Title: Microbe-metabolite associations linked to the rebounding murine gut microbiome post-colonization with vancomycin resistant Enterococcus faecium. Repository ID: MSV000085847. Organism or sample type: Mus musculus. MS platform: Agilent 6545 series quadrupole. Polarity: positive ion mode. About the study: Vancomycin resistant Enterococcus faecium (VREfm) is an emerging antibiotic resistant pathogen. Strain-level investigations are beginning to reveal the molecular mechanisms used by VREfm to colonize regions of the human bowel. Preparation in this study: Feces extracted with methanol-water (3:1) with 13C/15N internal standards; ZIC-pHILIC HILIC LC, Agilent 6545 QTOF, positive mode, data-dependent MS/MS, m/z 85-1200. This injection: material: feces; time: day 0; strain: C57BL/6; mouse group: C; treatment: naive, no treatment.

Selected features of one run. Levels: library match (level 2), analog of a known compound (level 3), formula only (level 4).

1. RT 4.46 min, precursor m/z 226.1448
41.038, 422 "C3H5+"
43.054, 278 "C3H7+"
45.033, 76 "C2H5O+"
55.054, 435 "C4H7+"
67.054, 999 "C5H7+"
69.070, 199 "C5H9+"
79.054, 231 "C6H7+"
81.070, 574 "C6H9+"
91.054, 73 "C7H7+"
109.101, 171 "C8H13+"
Ion formula C12H20NO3+; adduct and structure open. (p = 0.99)

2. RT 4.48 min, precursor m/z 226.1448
55.054, 46 "C4H7+"
67.054, 200 "C5H7+"
69.070, 96 "C5H9+"
76.039, 156 "C2H6NO2+"
81.069, 162 "C6H9+"
95.049, 38
95.085, 31
109.101, 999 "C8H13+"
123.117, 160 "C9H15+"
180.139, 38
Ion formula C12H20NO3+; adduct and structure open. Class: Carboxylic acids and derivatives. (p = 1.00)

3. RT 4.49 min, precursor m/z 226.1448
41.038, 553 "C3H5+"
43.054, 505 "C3H7+"
45.034, 118 "C2H5O+"
55.054, 662 "C4H7+"
67.054, 999 "C5H7+"
69.070, 193 "C5H9+"
79.054, 315 "C6H7+"
81.070, 617 "C6H9+"
107.086, 113 "C8H11+"
109.101, 197 "C8H13+"
Ion formula C12H20NO3+; adduct and structure open. (p = 0.99)

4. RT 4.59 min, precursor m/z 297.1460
84.081, 77 "C5H10N+"
126.055, 115 "C6H8NO2+"
192.102, 835 "C11H14NO2+"
194.117, 112 "C11H16NO2+"
210.113, 166 "C11H16NO3+ loss of C3H5NO2"
211.144, 47 "C11H19N2O2+ loss of C3H2O3"
253.155, 64 "C13H21N2O3+ loss of CO2"
255.134, 242 "C12H19N2O4+ loss of C2H2O"
279.134, 51 "C14H19N2O4+ loss of H2O"
297.145, 999 "C14H21N2O5+ (precursor)"
Likely formula C14H20N2O5 ([M+H]+, ion C14H21N2O5+). Class: Carboxylic acids and derivatives. (p = 0.97).
Possible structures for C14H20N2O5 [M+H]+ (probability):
  CC(=O)NC(CCCCn1cc(O)c(=O)cc1C)C(=O)O (in silico) 7%
  CC(=O)NC(CCCCn1ccc(=O)c(O)c1C)C(=O)O (in silico) 5%
  CC(=O)NC(CCCCNCC(=O)c1ccco1)C(=O)O (in silico) 4%
  something else 84%

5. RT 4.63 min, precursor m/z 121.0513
40.018, 349 "C2H2N+ loss of C3H3N3"
43.029, 34
52.018, 176 "C3H2N+ loss of C2H3N3"
67.029, 999 "C3H3N2+ loss of C2H2N2"
77.013, 32
94.039, 276 "C4H4N3+ loss of HCN"
121.050, 44 "C5H5N4+ (precursor)"
[M+H]+, C5H4N4, c1ncc2nc[nH]c2n1, Purine [level 2]

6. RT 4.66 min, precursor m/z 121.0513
40.018, 295 "C2H2N+ loss of C3H3N3"
43.029, 57
52.018, 243 "C3H2N+ loss of C2H3N3"
67.029, 999 "C3H3N2+ loss of C2H2N2"
77.013, 32
94.040, 257 "C4H4N3+ loss of HCN"
121.052, 34 "C5H5N4+ (precursor)"
Putatively Purine (C5H4N4, [M+H]+): c1ncc2nc[nH]c2n1 Isomers are not excluded.

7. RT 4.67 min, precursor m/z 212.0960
41.038, 113 "C3H5+"
45.033, 861 "C2H5O+"
58.065, 106 "C3H8N+"
59.049, 110 "C3H7O+"
72.081, 255 "C4H10N+"
89.060, 330 "C4H9O2+"
90.091, 414 "C4H12NO+"
123.011, 394 "C3H7O3S+ loss of C4H11NO"
168.069, 182 "C5H14NO3S+ loss of C2H4O"
212.095, 999 "C7H18NO4S+ (precursor)"
Ion formula C7H18NO4S+; adduct and structure open. Class: Organic sulfonic acids and derivatives. (p = 0.98).
Possible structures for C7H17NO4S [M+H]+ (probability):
  C[N+](C)(CCO)CCCS(=O)(=O)[O-] 30%
  something else 70%

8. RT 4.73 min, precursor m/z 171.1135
55.054, 34
57.057, 46
58.065, 43 "C3H8N+"
72.082, 39
84.081, 58 "C5H10N+ loss of C3H5NO2"
108.080, 158 "C7H10N+ loss of CH5NO2"
125.107, 999 "C7H13N2+ loss of CH2O2"
143.118, 30
154.087, 54 "C8H12NO2+ loss of NH3"
171.113, 209 "C8H15N2O2+ (precursor)"
Likely formula C8H14N2O2 ([M+H]+, ion C8H15N2O2+). Class: Carboxylic acids and derivatives. (p = 0.88)

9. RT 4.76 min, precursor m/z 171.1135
43.018, 31
57.057, 52
68.049, 35 "C4H6N+"
69.069, 45
96.080, 43
108.080, 117
114.092, 33
125.107, 999 "C7H13N2+ loss of CH2O2"
154.085, 91 "C8H12NO2+ loss of NH3"
171.112, 203 "C8H15N2O2+ (precursor)"
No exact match. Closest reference: Levetiracetam acid, CCC(C(=O)O)N1CCCC1=O ([M+H]+ 172.0968), shifted by -0.9840 (+HN -O). That gives C8H14N2O2 ([M+H]+). The formula is firmer than the structure.

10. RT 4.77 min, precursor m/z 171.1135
41.038, 435 "C3H5+"
42.033, 262 "C2H4N+"
57.057, 999
58.065, 113 "C3H8N+"
68.048, 146
84.080, 111 "C5H10N+ loss of C3H5NO2"
95.060, 120 "C5H7N2+ loss of C3H8O2"
108.080, 115 "C7H10N+ loss of CH5NO2"
111.091, 90 "C6H11N2+ loss of C2H4O2"
125.107, 250 "C7H13N2+ loss of CH2O2"
Likely formula C8H14N2O2 ([M+H]+, ion C8H15N2O2+). (p = 0.95)

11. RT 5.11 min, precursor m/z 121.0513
40.018, 372 "C2H2N+ loss of C3H3N3"
43.028, 40
52.018, 202 "C3H2N+ loss of C2H3N3"
67.029, 999 "C3H3N2+ loss of C2H2N2"
77.013, 44
94.040, 250 "C4H4N3+ loss of HCN"
121.050, 40 "C5H5N4+ (precursor)"
Neutral formula C5H4N4 ([M+H]+); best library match Purine, SMILES c1ncc2nc[nH]c2n1. Class: Imidazopyrimidines.

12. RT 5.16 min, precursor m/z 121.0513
40.018, 435 "C2H2N+ loss of C3H3N3"
43.029, 51
52.018, 216 "C3H2N+ loss of C2H3N3"
67.029, 999 "C3H3N2+ loss of C2H2N2"
77.013, 38
94.040, 267 "C4H4N3+ loss of HCN"
121.050, 47 "C5H5N4+ (precursor)"
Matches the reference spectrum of Purine. Formula C5H4N4, ion [M+H]+, structure c1ncc2nc[nH]c2n1. Regioisomers cannot be ruled out by MS2. Class: Organoheterocyclic compounds > Imidazopyrimidines.

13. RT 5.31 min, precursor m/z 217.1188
70.065, 58 "C4H8N+"
84.080, 32 "C5H10N+"
112.075, 999 "C6H10NO+"
129.102, 45 "C6H13N2O+ loss of C3H4O3"
157.097, 58 "C7H13N2O2+ loss of C2H4O2"
171.113, 45 "C8H15N2O2+ loss of CH2O2"
175.108, 196 "C7H15N2O3+ loss of C2H2O"
189.123, 43
199.108, 108 "C9H15N2O3+ loss of H2O"
Level 3: C9H16N2O4 | [M+H]+ | 2,5-Bis(acetylamino)pentanoic acid or isomer | CC(=O)NCCCC(NC(C)=O)C(=O)O

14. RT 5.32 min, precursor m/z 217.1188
70.065, 311 "C4H8N+"
84.081, 213 "C5H10N+"
100.075, 39
112.075, 999 "C6H10NO+"
115.087, 39 "C5H11N2O+"
175.108, 30 "C7H15N2O3+ loss of C2H2O"
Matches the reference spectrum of 2,5-Bis(acetylamino)pentanoic acid. Formula C9H16N2O4, ion [M+H]+, structure O=C(C)NCCCC(NC(C)=O)C(=O)O. Isomers are not excluded.

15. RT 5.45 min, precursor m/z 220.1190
72.043, 54 "C3H6NO+"
85.064, 69 "C5H9O+"
90.055, 953 "C3H8NO2+"
103.075, 77 "C5H11O2+ (*C(O)C(C)(C)CO)"
116.034, 157 "C4H6NO3+ (*C(=O)NCCC(=O)O)"
124.075, 74 "C7H10NO+ loss of C2H8O4"
174.111, 53
184.097, 347 "C9H14NO3+ loss of 2 H2O"
202.107, 533 "C9H16NO4+ loss of H2O"
220.118, 999 "C9H18NO5+ (precursor)"
[M+H]+ of pantothenic acid (C9H17NO5); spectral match. CC(C)(CO)C(O)C(=O)NCCC(=O)O No standard was run, so an isomer is possible. Belongs to Organic oxygen compounds > Organooxygen compounds.

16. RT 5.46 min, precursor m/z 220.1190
43.017, 204 "C2H3O+"
57.069, 148 "C4H9+"
59.048, 203 "C3H7O+"
72.044, 324 "C3H6NO+"
85.064, 252 "C5H9O+"
90.055, 999 "C3H8NO2+"
95.049, 160 "C6H7O+"
98.024, 477 "C4H4NO2+"
124.076, 308 "C7H10NO+ loss of C2H8O4"
142.086, 128 "C7H12NO2+ loss of C2H6O3"
Neutral formula C9H17NO5 ([M+H]+); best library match pantothenic acid, SMILES CC(C)(CO)C(O)C(=O)NCCC(=O)O. A positional isomer or stereoisomer could give the same spectrum. Compound class: Organooxygen compounds.

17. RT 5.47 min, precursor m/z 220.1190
41.038, 921 "C3H5+"
42.034, 370 "C2H4N+"
43.017, 849 "C2H3O+"
55.017, 275 "C3H3O+"
56.012, 701 "C2H2NO+"
57.070, 490 "C4H9+"
59.049, 456 "C3H7O+"
67.054, 883 "C5H7+"
70.028, 999 "C3H4NO+"
95.048, 300 "C6H7O+"
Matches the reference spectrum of pantothenic acid. Formula C9H17NO5, ion [M+H]+, structure O=C(O)CCNC(=O)C(O)C(C)(C)CO. Regioisomers cannot be ruled out by MS2. Belongs to Organic oxygen compounds / Organooxygen compounds.

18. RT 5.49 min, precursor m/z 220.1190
43.017, 196 "C2H3O+"
57.070, 86 "C4H9+"
59.049, 129 "C3H7O+"
72.044, 354 "C3H6NO+"
85.064, 263 "C5H9O+"
90.055, 999 "C3H8NO2+"
98.024, 353 "C4H4NO2+"
124.075, 221 "C7H10NO+ loss of C2H8O4"
142.086, 116 "C7H12NO2+ loss of C2H6O3"
202.108, 103 "C9H16NO4+ loss of H2O"
Neutral formula C9H17NO5 ([M+H]+); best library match pantothenic acid, SMILES CC(C)(CO)C(O)C(=O)NCCC(=O)O. No standard was run, so an isomer is possible. (Organic oxygen compounds > Organooxygen compounds)

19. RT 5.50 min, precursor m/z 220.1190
41.038, 613 "C3H5+"
42.033, 244 "C2H4N+"
43.018, 902 "C2H3O+"
45.033, 209 "C2H5O+"
55.018, 201 "C3H3O+"
55.054, 445 "C4H7+"
56.013, 426 "C2H2NO+"
57.070, 359 "C4H9+"
67.054, 572 "C5H7+"
70.029, 999 "C3H4NO+"
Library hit: pantothenic acid; C9H17NO5; [M+H]+; CC(C)(CO)C(O)C(=O)NCCC(=O)O. No standard was run, so an isomer is possible.

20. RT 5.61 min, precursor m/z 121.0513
40.018, 347 "C2H2N+ loss of C3H3N3"
43.029, 32
52.018, 196 "C3H2N+ loss of C2H3N3"
67.029, 999 "C3H3N2+ loss of C2H2N2"
94.040, 243 "C4H4N3+ loss of HCN"
[M+H]+, C5H4N4, c1ncc2nc[nH]c2n1, Purine [level 2]

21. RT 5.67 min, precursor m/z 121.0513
40.018, 368 "C2H2N+ loss of C3H3N3"
43.028, 44
52.018, 213 "C3H2N+ loss of C2H3N3"
67.029, 999 "C3H3N2+ loss of C2H2N2"
77.013, 32
94.040, 278 "C4H4N3+ loss of HCN"
121.051, 37 "C5H5N4+ (precursor)"
C5H4N4, seen as [M+H]+. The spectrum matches Purine, c1ncc2nc[nH]c2n1 (MSI level 2).

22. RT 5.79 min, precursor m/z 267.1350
60.045, 140 "C2H6NO+"
84.081, 999 "C5H10N+"
85.064, 110 "C5H9O+"
86.097, 119 "C5H12N+"
96.044, 191 "C5H6NO+"
126.091, 273 "C7H12NO+"
130.086, 573 "C6H12NO2+"
154.086, 97 "C8H12NO2+"
223.976, 229
267.134, 753 "C13H19N2O4+ (precursor)"
Ion formula C13H19N2O4+; adduct and structure open. Class: Carboxylic acids and derivatives. (p = 0.96).
Possible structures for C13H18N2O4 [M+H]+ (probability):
  CC(=O)NC(CCCCn1ccc(=O)cc1)C(=O)O (in silico) 12%
  CC(=O)NC(CCCC[n+]1cccc(O)c1)C(=O)[O-] (in silico) 3%
  something else 85%

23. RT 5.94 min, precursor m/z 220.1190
43.018, 211 "C2H3O+"
59.049, 130 "C3H7O+"
72.044, 395 "C3H6NO+"
85.065, 226 "C5H9O+"
90.055, 999 "C3H8NO2+"
95.050, 122
98.024, 353 "C4H4NO2+"
124.076, 318 "C7H10NO+ loss of C2H8O4"
184.097, 135 "C9H14NO3+ loss of 2 H2O"
202.108, 127 "C9H16NO4+ loss of H2O"
Neutral formula C9H17NO5 ([M+H]+); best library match pantothenic acid, SMILES CC(C)(CO)C(O)C(=O)NCCC(=O)O.

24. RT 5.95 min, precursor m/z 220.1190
41.038, 702 "C3H5+"
42.033, 276 "C2H4N+"
43.018, 788 "C2H3O+"
55.018, 245 "C3H3O+"
55.054, 365 "C4H7+"
56.013, 434 "C2H2NO+"
57.070, 397 "C4H9+"
67.054, 683 "C5H7+"
70.029, 999 "C3H4NO+"
95.049, 351 "C6H7O+"
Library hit: pantothenic acid; C9H17NO5; [M+H]+; C(=O)(NCCC(=O)O)C(O)C(C)(C)CO. No standard was run, so an isomer is possible.

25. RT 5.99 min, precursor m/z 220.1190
72.044, 83 "C3H6NO+"
90.055, 957 "C3H8NO2+"
98.024, 51 "C4H4NO2+"
103.075, 57 "C5H11O2+ (*C(O)C(C)(C)CO)"
116.034, 127 "C4H6NO3+ (*C(=O)NCCC(=O)O)"
124.075, 49 "C7H10NO+ loss of C2H8O4"
174.113, 43 "C8H16NO3+ loss of CH2O2"
184.096, 344 "C9H14NO3+ loss of 2 H2O"
202.107, 534 "C9H16NO4+ loss of H2O"
220.118, 999 "C9H18NO5+ (precursor)"
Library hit: pantothenic acid; C9H17NO5; [M+H]+; CC(C)(CO)C(O)C(=O)NCCC(=O)O.

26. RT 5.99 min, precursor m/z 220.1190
43.017, 200 "C2H3O+"
57.070, 172 "C4H9+"
59.049, 136 "C3H7O+"
72.044, 352 "C3H6NO+"
85.065, 239 "C5H9O+"
90.055, 999 "C3H8NO2+"
95.049, 129 "C6H7O+"
98.024, 359 "C4H4NO2+"
103.075, 129 "C5H11O2+ (*C(O)C(C)(C)CO)"
124.076, 245 "C7H10NO+ loss of C2H8O4"
C9H17NO5, seen as [M+H]+. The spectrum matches pantothenic acid, CC(C)(CO)C(O)C(=O)NCCC(=O)O (MSI level 2). Regioisomers cannot be ruled out by MS2. (Organic oxygen compounds > Organooxygen compounds)

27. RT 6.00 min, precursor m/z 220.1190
41.038, 777 "C3H5+"
42.033, 201 "C2H4N+"
43.017, 853 "C2H3O+"
55.054, 195 "C4H7+"
56.013, 420 "C2H2NO+"
57.070, 413 "C4H9+"
59.049, 331 "C3H7O+"
67.054, 780 "C5H7+"
70.028, 999 "C3H4NO+"
72.044, 305 "C3H6NO+"
Putatively pantothenic acid (C9H17NO5, [M+H]+): CC(C)(CO)C(O)C(=O)NCCC(=O)O. Compound class: Organic oxygen compounds / Organooxygen compounds.

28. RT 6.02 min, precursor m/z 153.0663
53.038, 55 "C4H5+"
80.049, 56 "C5H6N+ loss of C2H3NO2"
92.049, 339 "C6H6N+ loss of CH3NO2"
108.044, 115 "C6H6NO+ loss of CH3NO"
136.039, 999 "C7H6NO2+ loss of NH3"
Level 2: C7H8N2O2 | [M+H]+ | Cn1ccc(=O)c(C(=N)O)c1

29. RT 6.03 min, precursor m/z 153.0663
42.034, 999 "C2H4N+"
53.001, 283 "C3HO+"
53.038, 623 "C4H5+"
65.038, 57
67.017, 78 "C4H3O+ loss of C3H6N2O"
68.048, 54
80.048, 233 "C5H6N+ loss of C2H3NO2"
84.045, 178 "C4H6NO+ loss of C3H3NO"
92.049, 434 "C6H6N+ loss of CH3NO2"
108.044, 104 "C6H6NO+ loss of CH3NO"
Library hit: Cn1ccc(=O)c(C(=N)O)c1; C7H8N2O2; [M+H]+.

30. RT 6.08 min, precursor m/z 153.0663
42.033, 999 "C2H4N+"
53.002, 214 "C3HO+"
53.038, 754 "C4H5+"
67.018, 85 "C4H3O+ loss of C3H6N2O"
68.997, 124
78.034, 73 "C5H4N+ loss of C2H5NO2"
80.050, 228 "C5H6N+ loss of C2H3NO2"
84.043, 280
92.049, 471 "C6H6N+ loss of CH3NO2"
108.043, 91
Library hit: Cn1ccc(=O)c(C(=N)O)c1; C7H8N2O2; [M+H]+. (Organoheterocyclic compounds > Pyridines and derivatives)

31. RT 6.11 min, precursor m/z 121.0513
43.028, 17
52.018, 35 "C3H2N+ loss of C2H3N3"
67.029, 120 "C3H3N2+ loss of C2H2N2"
94.040, 442 "C4H4N3+ loss of HCN"
121.051, 999 "C5H5N4+ (precursor)"
[M+H]+, C5H4N4, c1ncc2nc[nH]c2n1, Purine [level 2] Stereochemistry is not determined. Compound class: Organoheterocyclic compounds / Imidazopyrimidines.

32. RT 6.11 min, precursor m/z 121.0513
40.018, 353 "C2H2N+ loss of C3H3N3"
43.029, 37
52.018, 198 "C3H2N+ loss of C2H3N3"
67.029, 999 "C3H3N2+ loss of C2H2N2"
77.013, 37
94.040, 306 "C4H4N3+ loss of HCN"
121.051, 43 "C5H5N4+ (precursor)"
Level 2: Purine | C5H4N4 | [M+H]+ | c1ncc2nc[nH]c2n1

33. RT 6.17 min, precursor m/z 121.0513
40.018, 369 "C2H2N+ loss of C3H3N3"
43.029, 41
52.018, 186 "C3H2N+ loss of C2H3N3"
67.029, 999 "C3H3N2+ loss of C2H2N2"
77.013, 38
94.040, 266 "C4H4N3+ loss of HCN"
121.051, 44 "C5H5N4+ (precursor)"
[M+H]+ of Purine (C5H4N4); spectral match. c1ncc2nc[nH]c2n1. (Organoheterocyclic compounds > Imidazopyrimidines)

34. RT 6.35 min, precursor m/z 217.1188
43.017, 41 "C2H3O+"
70.064, 250 "C4H8N+"
84.080, 130 "C5H10N+"
100.075, 62 "C5H10NO+"
112.075, 999 "C6H10NO+"
130.086, 51 "C6H12NO2+ loss of C3H5NO2"
157.077, 35
172.039, 33
199.105, 31
Likely formula C9H16N2O4 ([M+H]+, ion C9H17N2O4+). Class: Carboxylic acids and derivatives. (p = 0.93).
Possible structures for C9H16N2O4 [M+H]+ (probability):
  2,5-Bis(acetylamino)pentanoic acid, CC(=O)NCCCC(NC(C)=O)C(=O)O 30%
  something else 70%

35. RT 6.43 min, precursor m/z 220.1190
72.045, 80 "C3H6NO+"
90.055, 999 "C3H8NO2+"
98.024, 58 "C4H4NO2+"
103.075, 76 "C5H11O2+ (*C(O)C(C)(C)CO)"
116.034, 150 "C4H6NO3+ (*C(=O)NCCC(=O)O)"
142.086, 52 "C7H12NO2+ loss of C2H6O3"
174.112, 50 "C8H16NO3+ loss of CH2O2"
184.097, 297 "C9H14NO3+ loss of 2 H2O"
202.108, 463 "C9H16NO4+ loss of H2O"
220.118, 798 "C9H18NO5+ (precursor)"
[M+H]+, C9H17NO5, CC(C)(CO)C(O)C(=O)NCCC(=O)O, pantothenic acid [level 2] No standard was run, so an isomer is possible.

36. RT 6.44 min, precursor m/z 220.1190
43.017, 204 "C2H3O+"
57.069, 128 "C4H9+"
59.049, 160 "C3H7O+"
72.044, 364 "C3H6NO+"
85.064, 203 "C5H9O+"
90.055, 999 "C3H8NO2+"
98.024, 428 "C4H4NO2+"
124.076, 322 "C7H10NO+ loss of C2H8O4"
142.087, 124 "C7H12NO2+ loss of C2H6O3"
184.097, 165 "C9H14NO3+ loss of 2 H2O"
[M+H]+, C9H17NO5, CC(C)(CO)C(O)C(=O)NCCC(=O)O, pantothenic acid [level 2] Isomers are not excluded.

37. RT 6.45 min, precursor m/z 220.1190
41.038, 699 "C3H5+"
42.034, 301 "C2H4N+"
43.018, 999 "C2H3O+"
45.033, 274 "C2H5O+"
55.018, 316 "C3H3O+"
55.054, 335 "C4H7+"
56.013, 382 "C2H2NO+"
57.070, 511 "C4H9+"
67.054, 617 "C5H7+"
70.029, 762 "C3H4NO+"
[M+H]+, C9H17NO5, CC(C)(CO)C(O)C(=O)NCCC(=O)O, pantothenic acid [level 2]. Belongs to Organooxygen compounds.

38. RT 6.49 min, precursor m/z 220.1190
72.044, 95 "C3H6NO+"
85.065, 48 "C5H9O+"
90.055, 999 "C3H8NO2+"
98.024, 58 "C4H4NO2+"
103.075, 73 "C5H11O2+ (*C(O)C(C)(C)CO)"
116.034, 160 "C4H6NO3+ (*C(=O)NCCC(=O)O)"
142.085, 50 "C7H12NO2+ loss of C2H6O3"
184.097, 320 "C9H14NO3+ loss of 2 H2O"
202.107, 536 "C9H16NO4+ loss of H2O"
220.118, 848 "C9H18NO5+ (precursor)"
Level 2: pantothenic acid | C9H17NO5 | [M+H]+ | CC(C)(CO)C(O)C(=O)NCCC(=O)O. Compound class: Organooxygen compounds.
